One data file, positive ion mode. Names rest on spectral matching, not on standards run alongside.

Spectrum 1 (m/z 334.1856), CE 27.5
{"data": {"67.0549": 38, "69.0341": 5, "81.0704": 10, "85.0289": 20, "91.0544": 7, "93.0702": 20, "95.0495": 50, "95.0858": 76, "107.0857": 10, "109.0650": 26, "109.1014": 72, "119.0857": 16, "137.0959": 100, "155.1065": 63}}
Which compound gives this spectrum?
C15H28NO7+; most likely C15H24O7 as [M+NH4]+. No structure assigned. Estimated probability 0.99.
Annotated peaks: m/z 155.1065 C9H15O2+ | m/z 137.0959 C9H13O+ | m/z 119.0857 C9H11+ | m/z 109.1014 C8H13+ | m/z 109.0650 C7H9O+ | m/z 107.0857 C8H11+ | m/z 95.0858 C7H11+ | m/z 95.0495 C6H7O+ | m/z 93.0702 C7H9+ | m/z 91.0544 C7H7+ | m/z 85.0289 C4H5O2+ | m/z 81.0704 C6H9+ | m/z 69.0341 C4H5O+ | m/z 67.0549 C5H7+

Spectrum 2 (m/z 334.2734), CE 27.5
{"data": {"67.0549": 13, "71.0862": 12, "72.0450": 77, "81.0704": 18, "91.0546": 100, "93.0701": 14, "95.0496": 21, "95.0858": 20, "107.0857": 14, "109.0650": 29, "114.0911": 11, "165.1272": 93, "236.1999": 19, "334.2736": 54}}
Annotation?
Ion formula C21H36NO2+; adduct and structure open. Estimated probability 0.97.
Annotated peaks: m/z 334.2736 C21H36NO2+ precursor | m/z 165.1272 C11H17O+ | m/z 114.0911 C6H12NO+ | m/z 109.0650 C7H9O+ | m/z 107.0857 C8H11+ | m/z 95.0858 C7H11+ | m/z 95.0496 C6H7O+ | m/z 93.0701 C7H9+ | m/z 91.0546 C7H7+ | m/z 81.0704 C6H9+ | m/z 72.0450 C3H6NO+ | m/z 71.0862 C5H11+ | m/z 67.0549 C5H7+

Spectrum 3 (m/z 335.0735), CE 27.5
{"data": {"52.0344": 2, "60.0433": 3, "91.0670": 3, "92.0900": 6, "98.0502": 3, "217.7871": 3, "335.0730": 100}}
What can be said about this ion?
Unknown.

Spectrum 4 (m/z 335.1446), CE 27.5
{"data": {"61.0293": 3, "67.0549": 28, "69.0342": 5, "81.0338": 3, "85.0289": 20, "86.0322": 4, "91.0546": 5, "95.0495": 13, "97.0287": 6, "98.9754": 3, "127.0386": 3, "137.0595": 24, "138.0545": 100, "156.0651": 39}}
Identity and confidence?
C13H23N2O8+; most likely C13H19NO8 as [M+NH4]+. No structure assigned. Estimated probability 0.99.
Annotated peaks: m/z 156.0651 C7H10NO3+ | m/z 138.0545 C7H8NO2+ | m/z 137.0595 C8H9O2+ | m/z 97.0287 C5H5O2+ | m/z 95.0495 C6H7O+ | m/z 91.0546 C7H7+ | m/z 85.0289 C4H5O2+ | m/z 69.0342 C4H5O+ | m/z 67.0549 C5H7+

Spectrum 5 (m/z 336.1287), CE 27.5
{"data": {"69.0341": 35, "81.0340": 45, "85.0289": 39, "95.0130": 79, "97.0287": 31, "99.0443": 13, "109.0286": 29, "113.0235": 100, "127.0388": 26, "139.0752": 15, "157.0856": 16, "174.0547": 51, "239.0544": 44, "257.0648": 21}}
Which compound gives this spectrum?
Best ion formula, uncertain: C13H22NO9+. Estimated probability 0.82.
Annotated peaks: m/z 239.0544 C11H11O6+ (loss of C2H11NO3) | m/z 174.0547 C10H8NO2+ | m/z 157.0856 C8H13O3+ | m/z 139.0752 C8H11O2+ | m/z 127.0388 C6H7O3+ | m/z 113.0235 C5H5O3+ | m/z 109.0286 C6H5O2+ | m/z 99.0443 C5H7O2+ | m/z 97.0287 C5H5O2+ | m/z 95.0130 C5H3O2+ | m/z 85.0289 C4H5O2+ | m/z 81.0340 C5H5O+ | m/z 69.0341 C4H5O+

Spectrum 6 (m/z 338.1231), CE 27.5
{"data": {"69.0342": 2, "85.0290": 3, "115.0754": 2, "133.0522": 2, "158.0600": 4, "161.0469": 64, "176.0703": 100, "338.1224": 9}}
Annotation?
Ion formula C16H20NO7+; adduct and structure open. Estimated probability 0.99.
Annotated peaks: m/z 338.1224 C16H20NO7+ precursor | m/z 176.0703 C10H10NO2+ | m/z 161.0469 C9H7NO2+• | m/z 158.0600 C10H8NO+

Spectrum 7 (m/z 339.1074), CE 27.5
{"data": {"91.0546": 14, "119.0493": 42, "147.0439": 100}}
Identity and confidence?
Ion formula C16H19O8+; adduct and structure open. Estimated probability 1.00.
Annotated peaks: m/z 147.0439 C9H7O2+ | m/z 119.0493 C8H7O+ | m/z 91.0546 C7H7+

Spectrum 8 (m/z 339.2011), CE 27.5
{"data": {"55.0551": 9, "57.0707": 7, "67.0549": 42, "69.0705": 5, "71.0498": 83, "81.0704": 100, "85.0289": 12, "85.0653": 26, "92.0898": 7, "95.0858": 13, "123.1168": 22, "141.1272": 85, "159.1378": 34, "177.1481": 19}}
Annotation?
C15H31O8+; most likely C15H30O8 as [M+H]+. No structure assigned. Class: Fatty Acyls. Estimated probability 0.98.
Annotated peaks: m/z 177.1481 C9H21O3+ | m/z 159.1378 C9H19O2+ | m/z 141.1272 C9H17O+ | m/z 123.1168 C9H15+ | m/z 95.0858 C7H11+ | m/z 85.0653 C5H9O+ | m/z 85.0289 C4H5O2+ | m/z 81.0704 C6H9+ | m/z 71.0498 C4H7O+ | m/z 69.0705 C5H9+ | m/z 67.0549 C5H7+ | m/z 57.0707 C4H9+ | m/z 55.0551 C4H7+

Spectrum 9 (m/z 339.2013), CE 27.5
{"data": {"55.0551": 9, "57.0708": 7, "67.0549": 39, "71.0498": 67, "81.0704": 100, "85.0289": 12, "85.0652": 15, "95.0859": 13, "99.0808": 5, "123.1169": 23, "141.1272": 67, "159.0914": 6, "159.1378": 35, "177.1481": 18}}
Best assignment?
C15H31O8+; most likely C15H30O8 as [M+H]+. No structure assigned. Class: Fatty Acyls. Estimated probability 0.99.
Annotated peaks: m/z 177.1481 C9H21O3+ | m/z 159.1378 C9H19O2+ | m/z 141.1272 C9H17O+ | m/z 123.1169 C9H15+ | m/z 99.0808 C6H11O+ | m/z 95.0859 C7H11+ | m/z 85.0652 C5H9O+ | m/z 85.0289 C4H5O2+ | m/z 81.0704 C6H9+ | m/z 71.0498 C4H7O+ | m/z 67.0549 C5H7+ | m/z 57.0708 C4H9+ | m/z 55.0551 C4H7+

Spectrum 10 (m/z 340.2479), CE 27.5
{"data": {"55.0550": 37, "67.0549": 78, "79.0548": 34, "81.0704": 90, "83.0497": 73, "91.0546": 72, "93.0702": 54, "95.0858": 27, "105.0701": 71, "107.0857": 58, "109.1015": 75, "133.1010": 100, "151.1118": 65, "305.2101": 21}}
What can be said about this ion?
Ion formula C19H34NO4+; adduct and structure open. Estimated probability 1.00.
Annotated peaks: m/z 151.1118 C10H15O+ | m/z 133.1010 C10H13+ | m/z 109.1015 C8H13+ | m/z 107.0857 C8H11+ | m/z 105.0701 C8H9+ | m/z 95.0858 C7H11+ | m/z 93.0702 C7H9+ | m/z 91.0546 C7H7+ | m/z 83.0497 C5H7O+ | m/z 81.0704 C6H9+ | m/z 79.0548 C6H7+ | m/z 67.0549 C5H7+ | m/z 55.0550 C4H7+

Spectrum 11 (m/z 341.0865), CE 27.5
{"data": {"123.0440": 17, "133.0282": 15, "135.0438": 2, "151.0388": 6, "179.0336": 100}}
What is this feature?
[M+H]+ of Esculin (C15H16O9); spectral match. O=c1ccc2cc(OC3OC(CO)C(O)C(O)C3O)c(O)cc2o1 Ambiguous: Cichoriin (O=c1ccc2cc(O)c(OC3OC(CO)C(O)C(O)C3O)cc2o1) fits too.
Annotated peaks: m/z 179.0336 C9H7O4+ | m/z 151.0388 C8H7O3+ | m/z 135.0438 C8H7O2+ | m/z 133.0282 C8H5O2+ | m/z 123.0440 C7H7O2+

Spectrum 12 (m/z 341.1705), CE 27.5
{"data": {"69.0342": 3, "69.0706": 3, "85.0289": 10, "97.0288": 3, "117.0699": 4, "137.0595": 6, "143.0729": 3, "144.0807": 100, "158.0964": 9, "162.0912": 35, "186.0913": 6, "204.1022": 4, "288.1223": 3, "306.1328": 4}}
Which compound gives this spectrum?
C16H25N2O6+; most likely C16H21NO6 as [M+NH4]+. No structure assigned. Estimated probability 0.95.
Ranked candidates for C16H21NO6 [M+NH4]+: OCCc1cn(C2OC(CO)C(O)C(O)C2O)c2ccccc12 (in silico), p=0.15 | OCC1OC(OCCc2c[nH]c3ccccc23)C(O)C(O)C1O, p=0.11 | something else, p=0.74
Annotated peaks: m/z 204.1022 C12H14NO2+ | m/z 186.0913 C12H12NO+ | m/z 162.0912 C10H12NO+ | m/z 158.0964 C11H12N+ | m/z 144.0807 C10H10N+ | m/z 137.0595 C8H9O2+ | m/z 85.0289 C4H5O2+

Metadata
Source given for the study: Prunus persica
Mass spectrometer: Q Exactive
Dataset: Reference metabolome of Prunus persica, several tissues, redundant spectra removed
